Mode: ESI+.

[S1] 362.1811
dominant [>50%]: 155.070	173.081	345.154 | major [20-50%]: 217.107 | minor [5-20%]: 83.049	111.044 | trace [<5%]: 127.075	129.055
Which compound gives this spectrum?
Composition C16H28NO8+; not identified further. Likely class: Carboxylic acids and derivatives. Estimated probability 0.99. Retention 7.6 min.
Peak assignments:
83.049: C5H7O+
111.044: C6H7O2+
155.070: C8H11O3+
173.081: C8H13O4+
217.107: C10H17O5+
345.154: C16H25O8+ (loss of NH3)

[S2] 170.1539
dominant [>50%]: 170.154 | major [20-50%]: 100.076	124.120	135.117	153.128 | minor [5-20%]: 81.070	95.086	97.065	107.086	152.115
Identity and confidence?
Composition C10H20NO+; not identified further. Estimated probability 1.00. Retention 7.5 min.
Peak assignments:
81.070: C6H9+ (loss of C4H11NO)
95.086: C7H11+ (loss of C3H9NO)
97.065: C6H9O+ (loss of C4H11N)
100.076: C5H10NO+ (loss of C5H10)
107.086: C8H11+ (loss of C2H9NO)
135.117: C10H15+ (loss of H2O + NH3)
153.128: C10H17O+ (loss of NH3)
170.154: C10H20NO+ (precursor)

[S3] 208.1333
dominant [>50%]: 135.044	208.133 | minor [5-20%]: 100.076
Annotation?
Composition C12H18NO2+; not identified further. Likely class: Benzene and substituted derivatives. Estimated probability 1.00. Retention 7.4 min.
Peak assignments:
100.076: C5H10NO+
135.044: C8H7O2+ (loss of C4H11N)
208.133: C12H18NO2+ (precursor)

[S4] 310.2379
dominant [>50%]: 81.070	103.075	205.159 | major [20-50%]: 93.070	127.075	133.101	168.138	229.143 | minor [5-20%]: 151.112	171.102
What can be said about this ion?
Composition C18H32NO3+; not identified further. Estimated probability 0.98. Retention 7.4 min.
Peak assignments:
81.070: C6H9+
93.070: C7H9+
103.075: C5H11O2+
127.075: C7H11O2+
133.101: C10H13+
151.112: C10H15O+
168.138: C10H18NO+
171.102: C9H15O3+
205.159: C14H21O+

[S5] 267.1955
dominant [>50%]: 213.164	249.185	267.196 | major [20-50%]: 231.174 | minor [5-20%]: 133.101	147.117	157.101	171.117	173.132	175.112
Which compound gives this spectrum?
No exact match. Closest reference: aphidicolin, CC1(CO)C(O)CCC2(C)C1CCC1CC3CC12CCC3(O)CO ([M+H-H2O]+ 321.2424), shifted by -54.0470 (-C4H6). Ion formula C16H27O3+. Treat the relationship as a lead only. Retention 7.5 min.
Peak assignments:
133.101: C10H13+
147.117: C11H15+
171.117: C13H15+ (loss of C3H12O3)
173.132: C13H17+ (loss of C3H10O3)
213.164: C16H21+ (loss of 3 H2O)
231.174: C16H23O+ (loss of 2 H2O)
249.185: C16H25O2+ (loss of H2O)
267.196: C16H27O3+ (precursor)

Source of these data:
Source given for the study: environmental samples
Instrument: Q Exactive
Study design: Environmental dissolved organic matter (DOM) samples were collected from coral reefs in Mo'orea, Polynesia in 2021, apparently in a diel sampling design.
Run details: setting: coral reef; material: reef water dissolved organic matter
Data set: Moorea2021 Diel PearlJam Recharge
Repository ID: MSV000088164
